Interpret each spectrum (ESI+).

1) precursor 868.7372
277.2144 , 141 [C18H29O2+]
547.4717 , 245 [C35H63O4+]
571.4695 , 646 [C37H63O4+]
573.4868 , 628 [C37H65O4+]
575.5010 , 295 [C37H67O4+]
589.4791 , 146 [C37H65O5+]
597.4865 , 496 [C39H65O4+]
613.4835 , 208 [C39H65O5+]
851.7068 , 521 [C55H95O6+ (NH3 lost)]
868.7349 , 1000 [C55H98NO6+ precursor]
What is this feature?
triacylglycerol; TG 52:6; C55H94O6; [M+NH4]+. RT 0.8 min.

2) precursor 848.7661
281.0502 , 207
355.0702 , 664
371.1012 , 651
429.0876 , 277
445.1216 , 331
549.4854 , 770 [C35H65O4+]
551.5021 , 449 [C35H67O4+]
575.5024 , 1000 [C37H67O4+]
577.5192 , 337 [C37H69O4+]
848.7673 , 610 [C53H102NO6+ precursor]
Best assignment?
[M+NH4]+ of TG 50:2, C53H98O6 (rule-based lipid annotation). RT 0.8 min.

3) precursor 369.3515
81.0695 , 430 [C6H9+]
95.0847 , 342 [C7H11+]
109.1012 , 349 [C8H13+]
123.1166 , 260 [C9H15+]
135.1158 , 253 [C10H15+]
147.1161 , 704 [C11H15+]
149.1321 , 222 [C11H17+]
161.1314 , 720 [C12H17+]
175.1484 , 258 [C13H19+]
369.3507 , 1000 [C27H45+ precursor]
Annotation?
The ion is C27H45+. Class: Steroids and steroid derivatives. Confidence 1.00. RT 1.0 min.

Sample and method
Organism or sample type: Homo sapiens
Instrument: 6545 Q-TOF LC/MS
Study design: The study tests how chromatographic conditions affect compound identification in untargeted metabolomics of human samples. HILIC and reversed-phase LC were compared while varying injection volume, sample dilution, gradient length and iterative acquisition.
Dose: 10 uL injection
Title: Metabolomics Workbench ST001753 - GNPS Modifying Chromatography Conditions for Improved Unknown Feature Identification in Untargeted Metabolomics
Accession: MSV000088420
